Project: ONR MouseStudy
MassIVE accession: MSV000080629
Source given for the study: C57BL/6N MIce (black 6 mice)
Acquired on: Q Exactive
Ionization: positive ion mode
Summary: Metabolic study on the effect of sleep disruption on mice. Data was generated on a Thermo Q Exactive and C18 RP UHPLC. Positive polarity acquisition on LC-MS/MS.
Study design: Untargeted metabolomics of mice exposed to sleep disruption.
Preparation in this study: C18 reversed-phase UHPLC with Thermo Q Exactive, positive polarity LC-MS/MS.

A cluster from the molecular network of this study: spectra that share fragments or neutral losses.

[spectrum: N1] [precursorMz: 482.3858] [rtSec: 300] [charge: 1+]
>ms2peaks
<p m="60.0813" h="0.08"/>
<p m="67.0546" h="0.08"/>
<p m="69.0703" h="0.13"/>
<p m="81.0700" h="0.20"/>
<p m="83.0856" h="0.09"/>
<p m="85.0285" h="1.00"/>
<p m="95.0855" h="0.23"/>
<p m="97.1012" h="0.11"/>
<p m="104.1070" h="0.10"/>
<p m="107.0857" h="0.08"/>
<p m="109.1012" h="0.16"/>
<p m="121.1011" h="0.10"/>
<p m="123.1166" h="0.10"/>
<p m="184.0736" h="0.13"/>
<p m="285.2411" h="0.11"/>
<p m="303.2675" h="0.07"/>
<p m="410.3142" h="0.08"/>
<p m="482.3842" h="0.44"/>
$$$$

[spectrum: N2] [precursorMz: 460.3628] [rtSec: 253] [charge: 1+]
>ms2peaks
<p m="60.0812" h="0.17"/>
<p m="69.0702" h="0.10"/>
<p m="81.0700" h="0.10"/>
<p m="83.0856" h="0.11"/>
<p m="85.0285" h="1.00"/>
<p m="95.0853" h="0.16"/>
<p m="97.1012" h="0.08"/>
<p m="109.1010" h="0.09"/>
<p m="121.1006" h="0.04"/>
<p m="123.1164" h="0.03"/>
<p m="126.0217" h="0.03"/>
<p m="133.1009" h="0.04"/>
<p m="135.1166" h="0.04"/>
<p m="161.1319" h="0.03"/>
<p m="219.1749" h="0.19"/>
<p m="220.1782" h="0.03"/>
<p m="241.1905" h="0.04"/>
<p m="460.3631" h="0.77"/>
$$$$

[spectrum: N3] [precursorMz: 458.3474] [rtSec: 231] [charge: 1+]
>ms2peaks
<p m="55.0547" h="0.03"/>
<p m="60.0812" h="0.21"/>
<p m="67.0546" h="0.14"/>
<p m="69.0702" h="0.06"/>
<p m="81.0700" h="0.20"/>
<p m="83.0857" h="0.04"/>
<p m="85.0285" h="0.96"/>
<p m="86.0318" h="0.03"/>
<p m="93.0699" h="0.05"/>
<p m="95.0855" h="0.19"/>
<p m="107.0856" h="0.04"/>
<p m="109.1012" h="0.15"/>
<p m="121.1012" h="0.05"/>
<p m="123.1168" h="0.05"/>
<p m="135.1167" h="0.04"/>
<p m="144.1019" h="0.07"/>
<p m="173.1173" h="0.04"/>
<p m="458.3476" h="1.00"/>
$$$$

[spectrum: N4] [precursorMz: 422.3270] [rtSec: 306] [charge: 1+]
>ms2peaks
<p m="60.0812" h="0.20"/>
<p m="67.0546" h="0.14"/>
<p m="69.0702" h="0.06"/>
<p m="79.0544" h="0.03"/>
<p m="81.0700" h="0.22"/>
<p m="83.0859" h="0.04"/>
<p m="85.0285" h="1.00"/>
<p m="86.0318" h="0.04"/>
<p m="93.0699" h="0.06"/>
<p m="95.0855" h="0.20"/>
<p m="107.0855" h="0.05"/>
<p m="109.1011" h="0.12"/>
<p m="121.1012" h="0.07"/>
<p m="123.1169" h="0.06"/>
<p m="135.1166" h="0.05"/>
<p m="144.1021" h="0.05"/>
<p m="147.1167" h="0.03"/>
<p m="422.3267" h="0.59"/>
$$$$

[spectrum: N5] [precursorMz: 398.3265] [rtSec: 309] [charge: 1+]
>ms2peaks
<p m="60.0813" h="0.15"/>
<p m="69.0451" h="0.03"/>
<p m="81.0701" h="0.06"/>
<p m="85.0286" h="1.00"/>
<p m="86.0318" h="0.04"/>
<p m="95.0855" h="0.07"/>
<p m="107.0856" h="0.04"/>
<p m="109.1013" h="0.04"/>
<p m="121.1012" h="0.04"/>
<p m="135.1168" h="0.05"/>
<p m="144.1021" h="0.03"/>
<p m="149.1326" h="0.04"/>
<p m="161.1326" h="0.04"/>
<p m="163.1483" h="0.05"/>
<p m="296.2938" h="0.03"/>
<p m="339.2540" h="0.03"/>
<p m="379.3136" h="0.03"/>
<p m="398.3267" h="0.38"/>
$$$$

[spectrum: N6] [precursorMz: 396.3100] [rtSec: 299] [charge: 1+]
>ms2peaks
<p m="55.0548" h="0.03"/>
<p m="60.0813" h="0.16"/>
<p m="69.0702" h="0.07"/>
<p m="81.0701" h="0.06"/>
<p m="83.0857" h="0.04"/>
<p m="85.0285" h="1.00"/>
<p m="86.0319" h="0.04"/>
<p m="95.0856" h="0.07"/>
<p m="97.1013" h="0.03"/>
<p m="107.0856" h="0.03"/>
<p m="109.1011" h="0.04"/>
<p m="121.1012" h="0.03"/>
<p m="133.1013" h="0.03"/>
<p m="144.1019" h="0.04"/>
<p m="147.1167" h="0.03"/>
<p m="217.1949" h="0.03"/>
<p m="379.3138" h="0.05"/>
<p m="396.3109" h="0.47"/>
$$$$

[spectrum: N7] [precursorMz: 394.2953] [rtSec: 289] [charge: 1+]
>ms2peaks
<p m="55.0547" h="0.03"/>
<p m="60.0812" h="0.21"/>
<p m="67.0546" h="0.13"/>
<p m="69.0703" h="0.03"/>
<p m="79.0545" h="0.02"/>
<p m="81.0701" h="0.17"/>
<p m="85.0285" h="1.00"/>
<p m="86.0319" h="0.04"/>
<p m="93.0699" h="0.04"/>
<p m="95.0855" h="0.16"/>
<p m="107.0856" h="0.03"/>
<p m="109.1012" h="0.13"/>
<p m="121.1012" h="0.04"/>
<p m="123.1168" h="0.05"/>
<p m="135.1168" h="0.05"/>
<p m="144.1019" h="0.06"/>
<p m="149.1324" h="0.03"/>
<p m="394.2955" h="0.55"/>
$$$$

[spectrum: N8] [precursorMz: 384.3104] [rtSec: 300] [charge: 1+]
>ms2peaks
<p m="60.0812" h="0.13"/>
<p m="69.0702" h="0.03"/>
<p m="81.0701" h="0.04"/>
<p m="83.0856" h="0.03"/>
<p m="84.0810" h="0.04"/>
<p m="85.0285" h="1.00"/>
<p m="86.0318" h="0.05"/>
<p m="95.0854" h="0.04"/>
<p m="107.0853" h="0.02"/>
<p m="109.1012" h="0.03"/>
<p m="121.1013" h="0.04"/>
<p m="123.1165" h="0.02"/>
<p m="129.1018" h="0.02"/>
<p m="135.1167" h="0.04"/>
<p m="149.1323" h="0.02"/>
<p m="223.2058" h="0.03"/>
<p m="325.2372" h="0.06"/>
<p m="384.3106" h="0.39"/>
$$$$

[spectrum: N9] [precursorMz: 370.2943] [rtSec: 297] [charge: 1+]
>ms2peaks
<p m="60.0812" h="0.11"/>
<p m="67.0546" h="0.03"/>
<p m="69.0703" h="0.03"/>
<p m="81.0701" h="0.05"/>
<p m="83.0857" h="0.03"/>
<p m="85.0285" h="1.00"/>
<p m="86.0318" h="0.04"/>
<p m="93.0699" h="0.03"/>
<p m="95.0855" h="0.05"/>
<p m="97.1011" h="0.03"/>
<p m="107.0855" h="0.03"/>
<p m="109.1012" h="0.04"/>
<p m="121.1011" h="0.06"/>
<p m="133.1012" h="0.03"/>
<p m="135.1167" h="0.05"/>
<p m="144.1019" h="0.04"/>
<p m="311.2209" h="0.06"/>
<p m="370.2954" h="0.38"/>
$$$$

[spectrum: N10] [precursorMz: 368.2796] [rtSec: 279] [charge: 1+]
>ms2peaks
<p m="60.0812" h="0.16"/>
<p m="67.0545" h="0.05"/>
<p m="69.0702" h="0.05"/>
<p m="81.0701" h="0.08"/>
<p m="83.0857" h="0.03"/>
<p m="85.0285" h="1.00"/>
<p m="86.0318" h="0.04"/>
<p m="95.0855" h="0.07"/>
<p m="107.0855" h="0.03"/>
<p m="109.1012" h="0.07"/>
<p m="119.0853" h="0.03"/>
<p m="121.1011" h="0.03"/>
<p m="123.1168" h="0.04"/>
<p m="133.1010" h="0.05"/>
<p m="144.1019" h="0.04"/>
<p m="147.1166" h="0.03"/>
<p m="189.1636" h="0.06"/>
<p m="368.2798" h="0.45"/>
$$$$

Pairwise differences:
N6 - N7: 2.0147 (+H2)
N6 - N10: 28.0304 (+C2H4)
N5 - N6: 2.0165 (+H2)
N4 - N6: 26.0170 (+C2H2)
N3 - N6: 62.0374 (+C2H6O2)
N6 - N9: 26.0157 (+C2H2)
N6 - N8: 11.9996 (+C)
N2 - N6: 64.0529 (+C2H8O2)
N1 - N6: 86.0758 (+C5H10O)

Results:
N6: Lipid: CAR 16:2 (C23H41NO4, [M+H]+).
N7: Fragments are those of a acylcarnitine. Mass fits CAR 16:3, C23H39NO4, as [M+H]+.
N10: The ion is C21H38NO4+. Likely class: Fatty Acyls.
N5: [M+H]+ of CAR 16:1, C23H43NO4 (rule-based lipid annotation).
N4: Fragments are those of a acylcarnitine. Mass fits CAR 18:3, C25H43NO4, as [M+H]+.
N3: Level 3: CAR 18:1;O2 | C25H47NO6 | [M+H]+.
N9: Lipid: CAR 14:1 (C21H39NO4, [M+H]+). Double-bond position and branching are not determined.
N8: Fragments are those of a acylcarnitine. Mass fits CAR 15:1, C22H41NO4, as [M+H]+.
N2: acylcarnitine; CAR 18:0;O2; C25H49NO6; [M+H]+.
N1: acylcarnitine; CAR 21:2;O; C28H51NO5; [M+H]+.
